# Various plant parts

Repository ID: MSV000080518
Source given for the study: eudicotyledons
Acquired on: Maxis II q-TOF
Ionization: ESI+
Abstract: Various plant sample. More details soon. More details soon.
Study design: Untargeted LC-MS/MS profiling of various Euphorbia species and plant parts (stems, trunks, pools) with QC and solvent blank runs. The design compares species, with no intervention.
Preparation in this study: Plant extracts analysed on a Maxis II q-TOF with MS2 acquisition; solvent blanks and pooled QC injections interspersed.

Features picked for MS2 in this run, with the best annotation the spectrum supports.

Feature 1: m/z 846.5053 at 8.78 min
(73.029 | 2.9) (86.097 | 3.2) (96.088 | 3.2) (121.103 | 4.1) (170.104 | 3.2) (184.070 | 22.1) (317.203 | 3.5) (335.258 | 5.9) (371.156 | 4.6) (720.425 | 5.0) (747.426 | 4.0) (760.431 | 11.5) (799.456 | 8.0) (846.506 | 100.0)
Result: Unassigned.

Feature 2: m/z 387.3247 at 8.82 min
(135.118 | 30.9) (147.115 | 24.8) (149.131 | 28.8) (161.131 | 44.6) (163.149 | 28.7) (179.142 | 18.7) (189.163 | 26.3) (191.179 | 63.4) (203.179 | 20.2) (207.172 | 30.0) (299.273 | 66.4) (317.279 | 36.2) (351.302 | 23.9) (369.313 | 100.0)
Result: Composition C26H43O2+; not identified further. Confidence 1.00.
Annotated peaks: m/z 369.313 C26H41O+ (loss of H2O); m/z 351.302 C26H39+ (loss of 2 H2O); m/z 299.273 C22H35+ (loss of C4H8O2); m/z 207.172 C14H23O+ (loss of C12H20O); m/z 203.179 C15H23+ (loss of C11H20O2); m/z 191.179 C14H23+ (loss of C12H20O2); m/z 189.163 C14H21+ (loss of C12H22O2); m/z 179.142 C12H19O+; m/z 161.131 C12H17+; m/z 147.115 C11H15+

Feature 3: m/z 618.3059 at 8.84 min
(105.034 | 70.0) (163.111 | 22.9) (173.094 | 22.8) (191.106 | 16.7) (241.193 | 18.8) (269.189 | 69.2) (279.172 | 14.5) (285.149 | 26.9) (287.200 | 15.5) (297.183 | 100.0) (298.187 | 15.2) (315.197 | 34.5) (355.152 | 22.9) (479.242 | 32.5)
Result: Composition C36H44NO8+; not identified further. Class: Prenol lipids. Confidence 0.97.
Annotated peaks: m/z 479.242 C29H35O6+ (loss of C7H9NO2); m/z 355.152 C21H23O5+; m/z 315.197 C23H25N+•; m/z 297.183 C20H25O2+; m/z 287.200 C19H27O2+; m/z 285.149 C18H21O3+; m/z 279.172 C20H23O+; m/z 269.189 C19H25O+; m/z 241.193 C18H25+; m/z 191.106 C12H15O2+; m/z 163.111 C11H15O+; m/z 105.034 C7H5O+

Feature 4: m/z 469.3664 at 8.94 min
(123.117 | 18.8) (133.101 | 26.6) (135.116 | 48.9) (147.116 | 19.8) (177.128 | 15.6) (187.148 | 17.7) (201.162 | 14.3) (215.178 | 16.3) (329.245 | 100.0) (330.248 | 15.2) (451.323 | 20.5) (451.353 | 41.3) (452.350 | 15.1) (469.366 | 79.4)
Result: Composition C31H49O3+; not identified further. Confidence 1.00.
Annotated peaks: m/z 469.366 C31H49O3+ (precursor); m/z 451.353 C31H47O2+ (loss of H2O); m/z 329.245 C22H33O2+ (loss of C9H16O); m/z 215.178 C16H23+; m/z 201.162 C15H21+; m/z 187.148 C14H19+; m/z 147.116 C11H15+; m/z 135.116 C10H15+; m/z 123.117 C9H15+

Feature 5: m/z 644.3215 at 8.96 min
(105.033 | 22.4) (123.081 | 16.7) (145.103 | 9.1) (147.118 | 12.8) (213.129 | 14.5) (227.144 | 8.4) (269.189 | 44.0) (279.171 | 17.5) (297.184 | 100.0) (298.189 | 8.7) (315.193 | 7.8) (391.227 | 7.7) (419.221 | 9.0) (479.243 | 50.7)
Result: C38H46NO8+; most likely C38H42O8 as [M+NH4]+. No structure assigned. Confidence 0.75.
Annotated peaks: m/z 479.243 C29H35O6+ (loss of C9H11NO2); m/z 419.221 C27H31O4+; m/z 315.193 C20H27O3+; m/z 297.184 C20H25O2+; m/z 269.189 C19H25O+; m/z 105.033 C7H5O+

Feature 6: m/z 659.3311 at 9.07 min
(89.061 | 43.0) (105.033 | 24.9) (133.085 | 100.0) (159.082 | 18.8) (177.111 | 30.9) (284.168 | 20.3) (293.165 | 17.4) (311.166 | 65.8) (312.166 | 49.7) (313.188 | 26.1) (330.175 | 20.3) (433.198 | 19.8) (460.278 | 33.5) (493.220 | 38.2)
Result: Composition C38H47N2O8+; not identified further. This ion alone may not settle the call. Confidence 0.94.
Annotated peaks: m/z 493.220 C29H33O7+ (loss of C9H14N2O); m/z 330.175 C15H26N2O6+•; m/z 312.166 C15H24N2O5+•; m/z 311.166 C23H21N+•; m/z 293.165 C19H21N2O+; m/z 284.168 C11H26NO7+; m/z 105.033 C7H5O+

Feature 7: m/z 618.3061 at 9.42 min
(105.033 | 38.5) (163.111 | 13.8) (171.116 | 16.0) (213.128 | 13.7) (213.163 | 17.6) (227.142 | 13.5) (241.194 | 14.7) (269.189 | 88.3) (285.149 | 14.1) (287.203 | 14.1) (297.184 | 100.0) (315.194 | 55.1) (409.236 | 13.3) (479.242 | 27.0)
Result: C36H40O8, [M+NH4]+, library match (level 2). SMILES CC(=O)OC12CC(C)C(OC(=O)c3ccccc3)C1C=C(C)C(OC(=O)c1ccccc1)CC(=O)C(C)(C)C=CC(C)C2=O. Compound class: Prenol lipids.
Annotated peaks: m/z 479.242 C29H35O6+ (loss of C7H9NO2); m/z 409.236 C26H33O4+; m/z 315.194 C20H27O3+; m/z 297.184 C20H25O2+; m/z 285.149 C18H21O3+; m/z 269.189 C19H25O+; m/z 241.194 C18H25+; m/z 227.142 C16H19O+; m/z 213.163 C16H21+; m/z 171.116 C13H15+; m/z 105.033 C7H5O+ benzoyl

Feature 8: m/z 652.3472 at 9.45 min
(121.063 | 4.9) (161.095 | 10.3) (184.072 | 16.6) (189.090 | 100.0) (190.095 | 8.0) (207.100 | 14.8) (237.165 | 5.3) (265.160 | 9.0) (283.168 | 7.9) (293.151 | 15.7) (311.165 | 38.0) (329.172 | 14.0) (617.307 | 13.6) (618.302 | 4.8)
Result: No confident match or formula.

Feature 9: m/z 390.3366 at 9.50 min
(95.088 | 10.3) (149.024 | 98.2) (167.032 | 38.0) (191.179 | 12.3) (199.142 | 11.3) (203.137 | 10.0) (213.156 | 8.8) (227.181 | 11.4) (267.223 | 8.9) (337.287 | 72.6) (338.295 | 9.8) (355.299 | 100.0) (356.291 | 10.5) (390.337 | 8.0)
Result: Composition C25H44NO2+; not identified further. Confidence 0.91.
Annotated peaks: m/z 390.337 C25H44NO2+ (precursor); m/z 356.291 C24H38NO+ (loss of CH6O); m/z 355.299 C25H39O+ (loss of H2O + NH3); m/z 337.287 C25H37+ (loss of 2 H2O + NH3); m/z 191.179 C14H23+ (loss of C11H21NO2)

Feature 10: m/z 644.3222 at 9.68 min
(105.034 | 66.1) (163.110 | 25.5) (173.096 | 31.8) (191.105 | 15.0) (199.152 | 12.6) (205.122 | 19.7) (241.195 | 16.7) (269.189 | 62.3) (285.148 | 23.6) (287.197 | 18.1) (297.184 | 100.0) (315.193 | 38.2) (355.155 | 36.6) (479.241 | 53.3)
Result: C38H46NO8+; most likely C38H42O8 as [M+NH4]+. No structure assigned. Confidence 0.79.
Annotated peaks: m/z 479.241 C29H35O6+ (loss of C9H11NO2); m/z 355.155 C21H23O5+; m/z 315.193 C20H27O3+; m/z 297.184 C20H25O2+; m/z 285.148 C18H21O3+; m/z 269.189 C19H25O+; m/z 241.195 C18H25+; m/z 205.122 C13H17O2+; m/z 191.105 C12H15O2+; m/z 173.096 C12H13O+; m/z 163.110 C11H15O+; m/z 105.034 C7H5O+

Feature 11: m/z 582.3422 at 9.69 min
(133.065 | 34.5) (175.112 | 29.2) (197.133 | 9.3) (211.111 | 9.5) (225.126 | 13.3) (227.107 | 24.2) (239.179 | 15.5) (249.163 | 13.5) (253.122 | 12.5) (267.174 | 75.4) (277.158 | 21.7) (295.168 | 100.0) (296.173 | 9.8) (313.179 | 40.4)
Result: C34H48NO7+; most likely C34H44O7 as [M+NH4]+. No structure assigned. Class: Prenol lipids. Confidence 0.96.
Annotated peaks: m/z 313.179 C20H25O3+; m/z 295.168 C20H23O2+; m/z 277.158 C20H21O+; m/z 267.174 C19H23O+; m/z 253.122 C17H17O2+; m/z 249.163 C19H21+; m/z 239.179 C18H23+; m/z 227.107 C15H15O2+; m/z 225.126 C16H17O+; m/z 211.111 C15H15O+; m/z 197.133 C15H17+; m/z 175.112 C12H15O+; m/z 133.065 C9H9O+

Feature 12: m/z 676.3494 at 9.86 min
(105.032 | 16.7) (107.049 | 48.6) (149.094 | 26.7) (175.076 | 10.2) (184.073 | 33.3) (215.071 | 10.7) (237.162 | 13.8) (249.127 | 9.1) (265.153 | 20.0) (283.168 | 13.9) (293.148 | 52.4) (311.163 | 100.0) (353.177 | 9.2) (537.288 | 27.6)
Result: Unknown.

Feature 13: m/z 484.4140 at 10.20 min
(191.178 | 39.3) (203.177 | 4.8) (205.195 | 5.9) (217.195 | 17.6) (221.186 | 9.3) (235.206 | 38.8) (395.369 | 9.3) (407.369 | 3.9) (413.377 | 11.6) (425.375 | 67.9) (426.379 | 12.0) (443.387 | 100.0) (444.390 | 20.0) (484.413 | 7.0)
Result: Tentative composition C32H54NO2+. Confidence 0.82.
Annotated peaks: m/z 484.413 C32H54NO2+ (precursor); m/z 443.387 C30H51O2+ (loss of C2H3N); m/z 425.375 C30H49O+ (loss of C2H5NO); m/z 413.377 C29H49O+ (loss of C3H5NO); m/z 235.206 C16H27O+; m/z 217.195 C16H25+; m/z 205.195 C15H25+; m/z 191.178 C14H23+

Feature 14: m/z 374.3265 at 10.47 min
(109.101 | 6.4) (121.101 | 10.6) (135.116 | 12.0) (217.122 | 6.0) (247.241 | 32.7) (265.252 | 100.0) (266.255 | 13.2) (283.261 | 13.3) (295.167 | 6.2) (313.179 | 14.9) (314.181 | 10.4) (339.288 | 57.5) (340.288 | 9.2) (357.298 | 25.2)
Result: Lipid MG 18:1 (C21H40O4, [M+NH4]+); chains and positions are not fixed. Confidence 0.91.
Annotated peaks: m/z 357.298 C21H41O4+ (loss of NH3); m/z 339.288 C21H39O3+ (loss of H2O + NH3); m/z 283.261 C18H35O2+ (loss of C3H9NO2); m/z 265.252 C18H33O+ (loss of C3H11NO3); m/z 247.241 C18H31+ (loss of C3H13NO4); m/z 135.116 C10H15+; m/z 109.101 C8H13+

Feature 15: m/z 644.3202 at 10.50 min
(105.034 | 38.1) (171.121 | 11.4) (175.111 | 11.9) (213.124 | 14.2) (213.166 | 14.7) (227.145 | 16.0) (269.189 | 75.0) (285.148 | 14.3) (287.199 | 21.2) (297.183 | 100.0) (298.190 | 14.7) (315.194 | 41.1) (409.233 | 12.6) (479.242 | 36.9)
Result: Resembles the [M+NH4]+ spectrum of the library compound (CC(=O)OC12CC(C)C(OC(=O)c3ccccc3)C1C=C(C)C(OC(=O)c1ccccc1)CC(=O)C(C)(C)C=CC(C)C2=O, m/z 618.3061); the precursor differs by +C2H2. Ion C38H46NO8+, neutral C38H42O8. The formula is firmer than the structure.
Annotated peaks: m/z 479.242 C29H35O6+ (loss of C9H11NO2); m/z 409.233 C26H33O4+; m/z 315.194 C20H27O3+; m/z 297.183 C20H25O2+; m/z 287.199 C19H27O2+; m/z 269.189 C19H25O+; m/z 175.111 C12H15O+

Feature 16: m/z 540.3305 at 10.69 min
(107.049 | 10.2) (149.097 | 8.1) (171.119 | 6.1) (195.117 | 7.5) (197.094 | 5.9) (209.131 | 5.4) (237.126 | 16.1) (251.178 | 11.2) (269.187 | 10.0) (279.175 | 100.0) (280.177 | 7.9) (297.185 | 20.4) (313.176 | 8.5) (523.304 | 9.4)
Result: C32H46NO6+; most likely C32H42O6 as [M+NH4]+. No structure assigned. Class: Prenol lipids. Confidence 0.96.
Annotated peaks: m/z 523.304 C32H43O6+ (loss of NH3); m/z 297.185 C20H25O2+; m/z 279.175 C20H23O+; m/z 269.187 C19H25O+; m/z 251.178 C19H23+; m/z 237.126 C17H17O+; m/z 209.131 C16H17+; m/z 195.117 C15H15+; m/z 107.049 C7H7O+

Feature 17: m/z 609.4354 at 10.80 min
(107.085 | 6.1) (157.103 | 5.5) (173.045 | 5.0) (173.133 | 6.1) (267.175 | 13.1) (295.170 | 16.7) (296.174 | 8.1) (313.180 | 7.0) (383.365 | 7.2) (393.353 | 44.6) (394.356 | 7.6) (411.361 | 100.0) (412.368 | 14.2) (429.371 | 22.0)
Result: C35H61O8+; most likely C35H60O8 as [M+H]+. No structure assigned. Class: Steroids and steroid derivatives. Confidence 0.90.
Annotated peaks: m/z 429.371 C29H49O2+ (loss of C6H12O6); m/z 412.368 C29H48O+•; m/z 411.361 C29H47O+ (loss of C6H14O7); m/z 383.365 C28H47+; m/z 313.180 C20H25O3+; m/z 267.175 C19H23O+; m/z 107.085 C8H11+

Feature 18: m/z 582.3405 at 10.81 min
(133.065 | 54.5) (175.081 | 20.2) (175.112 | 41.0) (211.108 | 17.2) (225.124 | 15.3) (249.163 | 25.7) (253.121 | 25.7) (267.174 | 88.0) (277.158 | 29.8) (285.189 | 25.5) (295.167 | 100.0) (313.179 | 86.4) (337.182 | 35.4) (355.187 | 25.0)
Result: C34H48NO7+; most likely C34H44O7 as [M+NH4]+. No structure assigned. Confidence 0.92.
Annotated peaks: m/z 355.187 C22H27O4+; m/z 313.179 C20H25O3+; m/z 295.167 C20H23O2+; m/z 277.158 C20H21O+; m/z 267.174 C19H23O+; m/z 253.121 C17H17O2+; m/z 249.163 C19H21+; m/z 175.112 C12H15O+; m/z 133.065 C9H9O+

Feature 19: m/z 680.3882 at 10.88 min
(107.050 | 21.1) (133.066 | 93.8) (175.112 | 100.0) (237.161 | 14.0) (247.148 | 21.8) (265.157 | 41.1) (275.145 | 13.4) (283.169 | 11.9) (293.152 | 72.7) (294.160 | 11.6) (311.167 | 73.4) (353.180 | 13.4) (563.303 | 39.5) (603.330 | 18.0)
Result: No annotation.

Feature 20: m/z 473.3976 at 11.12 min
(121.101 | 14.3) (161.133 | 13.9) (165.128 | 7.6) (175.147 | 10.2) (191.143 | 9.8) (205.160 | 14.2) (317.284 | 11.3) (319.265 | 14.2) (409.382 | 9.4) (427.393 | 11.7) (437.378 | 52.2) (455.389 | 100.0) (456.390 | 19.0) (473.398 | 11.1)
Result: C31H53O3+; most likely C31H52O3 as [M+H]+. No structure assigned. Confidence 0.83.
Annotated peaks: m/z 473.398 C31H53O3+ (precursor); m/z 455.389 C31H51O2+ (loss of H2O); m/z 437.378 C31H49O+ (loss of 2 H2O); m/z 427.393 C30H51O+ (loss of CH2O2); m/z 409.382 C30H49+ (loss of CH2O2 + H2O); m/z 317.284 C22H37O+ (loss of C9H16O2); m/z 191.143 C13H19O+; m/z 175.147 C13H19+; m/z 165.128 C11H17O+; m/z 161.133 C12H17+

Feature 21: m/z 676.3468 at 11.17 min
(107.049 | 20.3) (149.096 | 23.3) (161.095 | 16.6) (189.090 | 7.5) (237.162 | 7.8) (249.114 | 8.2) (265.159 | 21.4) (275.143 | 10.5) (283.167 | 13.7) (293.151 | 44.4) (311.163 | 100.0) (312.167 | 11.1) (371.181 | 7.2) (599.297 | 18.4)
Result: C39H50NO9+; most likely C39H46O9 as [M+NH4]+. No structure assigned. Confidence 0.97.
Annotated peaks: m/z 599.297 C37H43O7+ (loss of C2H7NO2); m/z 311.163 C20H23O3+; m/z 293.151 C20H21O2+; m/z 283.167 C19H23O2+; m/z 275.143 C20H19O+; m/z 265.159 C19H21O+; m/z 237.162 C18H21+; m/z 189.090 C12H13O2+; m/z 161.095 C11H13O+; m/z 149.096 C10H13O+; m/z 107.049 C7H7O+

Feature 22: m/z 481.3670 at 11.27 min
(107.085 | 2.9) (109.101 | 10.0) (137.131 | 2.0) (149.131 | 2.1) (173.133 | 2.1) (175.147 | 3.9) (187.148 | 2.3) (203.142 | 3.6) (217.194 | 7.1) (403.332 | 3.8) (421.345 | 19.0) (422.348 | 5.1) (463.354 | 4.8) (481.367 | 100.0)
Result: Composition C32H49O3+; not identified further. Confidence 0.99.
Annotated peaks: m/z 481.367 C32H49O3+ (precursor); m/z 463.354 C32H47O2+ (loss of H2O); m/z 421.345 C30H45O+ (loss of C2H4O2); m/z 403.332 C30H43+ (loss of C2H6O3); m/z 217.194 C16H25+; m/z 203.142 C14H19O+; m/z 187.148 C14H19+; m/z 175.147 C13H19+; m/z 173.133 C13H17+; m/z 137.131 C10H17+; m/z 109.101 C8H13+; m/z 107.085 C8H11+

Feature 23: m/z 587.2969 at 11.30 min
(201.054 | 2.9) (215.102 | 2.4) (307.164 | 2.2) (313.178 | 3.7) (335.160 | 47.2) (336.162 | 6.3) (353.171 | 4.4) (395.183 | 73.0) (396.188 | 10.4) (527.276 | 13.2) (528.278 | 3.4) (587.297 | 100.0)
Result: C34H44NaO7+; most likely C34H44O7 as [M+Na]+. No structure assigned. Confidence 0.95.
Annotated peaks: m/z 587.297 C34H44NaO7+ (precursor); m/z 527.276 C32H40NaO5+ (loss of C2H4O2); m/z 353.171 C20H26NaO4+; m/z 335.160 C20H24NaO3+

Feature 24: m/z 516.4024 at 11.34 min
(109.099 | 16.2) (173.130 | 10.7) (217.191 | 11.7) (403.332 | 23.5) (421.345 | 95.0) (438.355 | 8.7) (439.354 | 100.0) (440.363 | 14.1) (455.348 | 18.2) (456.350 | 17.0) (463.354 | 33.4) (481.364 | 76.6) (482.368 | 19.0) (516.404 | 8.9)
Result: C32H54NO4+; most likely C32H50O4 as [M+NH4]+. No structure assigned. Confidence 0.97.
Annotated peaks: m/z 516.404 C32H54NO4+ (precursor); m/z 481.364 C32H49O3+ (loss of H2O + NH3); m/z 463.354 C32H47O2+ (loss of 2 H2O + NH3); m/z 455.348 C30H47O3+ (loss of C2H7NO); m/z 440.363 C30H48O2+•; m/z 439.354 C30H47O2+ (loss of C2H7NO2); m/z 438.355 C26H48NO4+ (loss of C6H6); m/z 421.345 C30H45O+ (loss of C2H9NO3); m/z 403.332 C30H43+ (loss of C2H11NO4)

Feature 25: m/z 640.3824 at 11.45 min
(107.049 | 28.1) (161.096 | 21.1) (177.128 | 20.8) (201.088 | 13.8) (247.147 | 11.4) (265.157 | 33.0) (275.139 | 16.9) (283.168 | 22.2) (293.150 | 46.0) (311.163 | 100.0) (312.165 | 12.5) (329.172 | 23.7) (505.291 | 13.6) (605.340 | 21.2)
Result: C37H54NO8+; most likely C37H50O8 as [M+NH4]+. No structure assigned. Class: Prenol lipids. Confidence 0.97.
Annotated peaks: m/z 505.291 C32H41O5+ (loss of C5H13NO3); m/z 329.172 C20H25O4+; m/z 311.163 C20H23O3+; m/z 283.168 C19H23O2+; m/z 265.157 C19H21O+; m/z 247.147 C19H19+; m/z 161.096 C11H13O+; m/z 107.049 C7H7O+

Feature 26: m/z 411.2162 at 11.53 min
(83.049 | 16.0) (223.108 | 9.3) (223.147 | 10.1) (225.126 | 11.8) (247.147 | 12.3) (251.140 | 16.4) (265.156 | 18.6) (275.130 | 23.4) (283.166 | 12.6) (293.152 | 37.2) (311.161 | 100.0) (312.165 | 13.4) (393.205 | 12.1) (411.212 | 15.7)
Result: Composition C25H31O5+; not identified further. Confidence 0.95.
Annotated peaks: m/z 411.212 C25H31O5+ (precursor); m/z 393.205 C25H29O4+ (loss of H2O); m/z 311.161 C20H23O3+ (loss of C5H8O2); m/z 293.152 C20H21O2+ (loss of C5H10O3); m/z 265.156 C19H21O+ (loss of C6H10O4); m/z 247.147 C19H19+ (loss of C6H12O5); m/z 225.126 C16H17O+ (loss of C9H14O4); m/z 223.147 C17H19+ (loss of C8H12O5); m/z 83.049 C5H7O+

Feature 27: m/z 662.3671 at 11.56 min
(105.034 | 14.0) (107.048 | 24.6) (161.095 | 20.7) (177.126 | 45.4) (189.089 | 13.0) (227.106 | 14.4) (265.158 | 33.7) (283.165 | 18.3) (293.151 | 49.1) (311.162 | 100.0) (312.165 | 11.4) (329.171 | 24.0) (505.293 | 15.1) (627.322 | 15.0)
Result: Composition C37H53NNaO8+; not identified further. This ion alone may not settle the call. Confidence 0.90.
Annotated peaks: m/z 329.171 C18H26NaO4+; m/z 283.165 C17H24NaO2+; m/z 265.158 C19H21O+; m/z 227.106 C15H15O2+; m/z 189.089 C10H14NaO2+; m/z 177.126 C12H17O+; m/z 161.095 C11H13O+; m/z 107.048 C7H7O+; m/z 105.034 C7H5O+

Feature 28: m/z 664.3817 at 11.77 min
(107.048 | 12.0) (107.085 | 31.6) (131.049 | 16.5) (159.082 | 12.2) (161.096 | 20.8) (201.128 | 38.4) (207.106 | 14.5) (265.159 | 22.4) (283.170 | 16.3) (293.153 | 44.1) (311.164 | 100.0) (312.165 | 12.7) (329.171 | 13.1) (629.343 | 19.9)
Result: C39H54NO8+; most likely C39H50O8 as [M+NH4]+. No structure assigned. Class: Prenol lipids. Confidence 0.97.
Annotated peaks: m/z 629.343 C39H49O7+ (loss of H2O + NH3); m/z 311.164 C20H23O3+; m/z 293.153 C20H21O2+; m/z 283.170 C19H23O2+; m/z 265.159 C19H21O+; m/z 201.128 C14H17O+; m/z 161.096 C11H13O+; m/z 131.049 C9H7O+; m/z 107.085 C8H11+

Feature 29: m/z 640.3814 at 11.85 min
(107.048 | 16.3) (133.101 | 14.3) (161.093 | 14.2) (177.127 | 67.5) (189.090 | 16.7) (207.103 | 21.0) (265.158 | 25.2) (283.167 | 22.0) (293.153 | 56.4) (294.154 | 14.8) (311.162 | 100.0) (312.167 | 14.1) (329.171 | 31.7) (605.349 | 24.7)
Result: Composition C37H54NO8+; not identified further. Class: Prenol lipids. Confidence 0.99.
Annotated peaks: m/z 605.349 C37H49O7+ (loss of H2O + NH3); m/z 311.162 C20H23O3+; m/z 294.154 C12H24NO7+; m/z 293.153 C20H21O2+; m/z 283.167 C19H23O2+; m/z 265.158 C19H21O+; m/z 207.103 C15H13N+•; m/z 189.090 C12H13O2+; m/z 177.127 C12H17O+; m/z 107.048 C7H7O+

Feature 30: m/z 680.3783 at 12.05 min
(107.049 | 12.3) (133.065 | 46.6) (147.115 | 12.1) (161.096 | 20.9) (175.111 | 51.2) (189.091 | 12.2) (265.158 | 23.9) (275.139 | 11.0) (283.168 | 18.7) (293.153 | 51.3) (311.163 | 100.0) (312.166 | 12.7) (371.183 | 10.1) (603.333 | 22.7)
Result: C39H54NO9+; most likely C39H50O9 as [M+NH4]+. No structure assigned. Confidence 0.95.
Annotated peaks: m/z 603.333 C37H47O7+ (loss of C2H7NO2); m/z 371.183 C22H27O5+; m/z 311.163 C20H23O3+; m/z 293.153 C20H21O2+; m/z 283.168 C19H23O2+; m/z 265.158 C19H21O+; m/z 189.091 C12H13O2+; m/z 175.111 C12H15O+; m/z 161.096 C11H13O+; m/z 133.065 C9H9O+; m/z 107.049 C7H7O+

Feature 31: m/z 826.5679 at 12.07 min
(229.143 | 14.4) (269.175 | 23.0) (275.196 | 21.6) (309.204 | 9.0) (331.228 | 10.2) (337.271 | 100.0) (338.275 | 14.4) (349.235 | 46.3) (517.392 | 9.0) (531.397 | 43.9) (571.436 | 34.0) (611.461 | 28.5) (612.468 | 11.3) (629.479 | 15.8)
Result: Unassigned.

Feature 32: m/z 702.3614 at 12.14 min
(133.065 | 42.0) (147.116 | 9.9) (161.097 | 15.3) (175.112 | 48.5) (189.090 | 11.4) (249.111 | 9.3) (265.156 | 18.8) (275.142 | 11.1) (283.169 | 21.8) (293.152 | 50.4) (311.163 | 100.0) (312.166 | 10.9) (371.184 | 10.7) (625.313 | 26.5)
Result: Composition C39H53NNaO9+; not identified further. This ion alone may not settle the call. Confidence 0.94.
Annotated peaks: m/z 311.163 C20H23O3+; m/z 293.152 C20H21O2+; m/z 283.169 C19H23O2+; m/z 275.142 C20H19O+; m/z 265.156 C17H22NaO+; m/z 249.111 C14H17O4+; m/z 189.090 C12H13O2+; m/z 175.112 C12H15O+; m/z 161.097 C11H13O+; m/z 147.116 C11H15+; m/z 133.065 C9H9O+

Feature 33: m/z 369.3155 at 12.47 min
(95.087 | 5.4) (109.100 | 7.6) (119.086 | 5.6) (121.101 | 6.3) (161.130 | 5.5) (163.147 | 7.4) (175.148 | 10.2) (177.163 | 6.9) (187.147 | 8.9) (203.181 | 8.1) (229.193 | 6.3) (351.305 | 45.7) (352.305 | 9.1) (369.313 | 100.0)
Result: Composition C26H41O+; not identified further. Confidence 1.00.
Annotated peaks: m/z 369.313 C26H41O+ (precursor); m/z 351.305 C26H39+ (loss of H2O); m/z 229.193 C17H25+ (loss of C9H16O); m/z 187.147 C14H19+ (loss of C12H22O); m/z 177.163 C13H21+ (loss of C13H20O); m/z 175.148 C13H19+ (loss of C13H22O); m/z 163.147 C12H19+; m/z 119.086 C9H11+; m/z 109.100 C8H13+
